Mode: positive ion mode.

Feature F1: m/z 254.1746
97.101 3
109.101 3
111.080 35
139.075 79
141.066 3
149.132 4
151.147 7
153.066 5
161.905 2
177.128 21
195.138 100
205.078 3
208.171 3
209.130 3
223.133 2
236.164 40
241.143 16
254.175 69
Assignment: C14H24NO3+; most likely C14H23NO3 as [M+H]+. No structure assigned. (p = 0.97). RT = 176 s.
Peaks:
111.080 C7H11O+
139.075 C8H11O2+
151.147 C11H19+
177.128 C12H17O+
195.138 C12H19O2+
236.164 C14H22NO2+
254.175 precursor

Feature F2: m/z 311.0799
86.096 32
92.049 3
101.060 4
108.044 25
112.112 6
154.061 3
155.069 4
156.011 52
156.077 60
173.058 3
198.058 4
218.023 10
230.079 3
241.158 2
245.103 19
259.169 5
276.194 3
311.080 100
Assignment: Tentative: Sulfadimethoxine (C12H14N4O4S, [M+H]+), c1(OC)nc(NS(=O)(=O)c2ccc(N)cc2)cc(OC)n1, or a close isomer. RT = 177 s.
Peaks:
92.049 C6H6N+
108.044 C6H6NO+
154.061 C6H8N3O2+
156.011 C6H6NO2S+
156.077 C6H10N3O2+
218.023 C6H8N3O4S+
245.103 C12H13N4O2+
311.080 precursor

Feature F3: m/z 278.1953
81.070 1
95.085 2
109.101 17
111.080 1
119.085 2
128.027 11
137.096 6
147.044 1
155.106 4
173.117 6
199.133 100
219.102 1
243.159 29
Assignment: The ion is C13H28NO5+. (p = 1.00). RT = 179 s.
Peaks:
109.101 C8H13+
137.096 C9H13O+
173.117 C9H17O3+
199.133 C11H19O3+
243.159 C13H23O4+

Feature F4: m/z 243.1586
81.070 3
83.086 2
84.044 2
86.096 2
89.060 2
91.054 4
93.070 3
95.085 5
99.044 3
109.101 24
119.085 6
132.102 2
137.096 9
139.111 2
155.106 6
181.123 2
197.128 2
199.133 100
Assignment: The ion is C13H23O4+. (p = 0.98). RT = 179 s.
Peaks:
95.085 C7H11+
109.101 C8H13+
119.085 C9H11+
137.096 C9H13O+
155.106 C9H15O2+
199.133 C11H19O3+
Structure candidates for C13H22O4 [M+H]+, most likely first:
ethenyl 8-(1,3-dioxolan-2-yl)octanoate, C=COC(=O)CCCCCCCC1OCCO1 26%
C=COCCOC(=O)CCCCCCCC=O (in silico) 7%
O=C1CCCCCCC=COCCOCCO1 (in silico) 4%
none of these 63%

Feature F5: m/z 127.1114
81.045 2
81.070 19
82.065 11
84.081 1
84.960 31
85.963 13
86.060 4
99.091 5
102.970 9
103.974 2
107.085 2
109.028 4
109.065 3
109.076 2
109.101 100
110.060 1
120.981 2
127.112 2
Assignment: The ion is C8H15O+. (p = 0.99). RT = 186 s.
Peaks:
81.070 C6H9+
109.101 C8H13+
127.112 precursor

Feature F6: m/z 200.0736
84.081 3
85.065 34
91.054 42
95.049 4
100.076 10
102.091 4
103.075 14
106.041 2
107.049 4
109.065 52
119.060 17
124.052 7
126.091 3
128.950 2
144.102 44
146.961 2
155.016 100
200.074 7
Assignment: The ion is C9H14NO2S+. (p = 1.00). RT = 194 s.
Peaks:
85.065 C5H9O+
91.054 C7H7+
95.049 C6H7O+
100.076 C5H10NO+
103.075 C5H11O2+
109.065 C7H9O+
155.016 C7H7O2S+
200.074 precursor

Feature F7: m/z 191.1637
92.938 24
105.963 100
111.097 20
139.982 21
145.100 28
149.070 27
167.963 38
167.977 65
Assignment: No annotation. RT = 196 s

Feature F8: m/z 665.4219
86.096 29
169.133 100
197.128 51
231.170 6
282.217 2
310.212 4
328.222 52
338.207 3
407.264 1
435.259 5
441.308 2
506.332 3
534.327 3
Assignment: C33H57N6O8+; most likely C33H56N6O8 as [M+H]+. No structure assigned. (p = 0.98). RT = 200 s.
Peaks:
86.096 C5H12N+
169.133 C9H17N2O+
197.128 C10H17N2O2+
231.170 C11H23N2O3+
328.222 C16H30N3O4+
435.259 C22H35N4O5+

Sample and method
Sample origin: Homo sapiens
MS platform: Q Exactive
Clinical group: no disease reported
Material: tooth powder
Method: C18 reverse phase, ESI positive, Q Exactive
Extract: methanol-water (1:1)
Project: phase2 1000 teeth
Tags: Teeth, Stains
Repository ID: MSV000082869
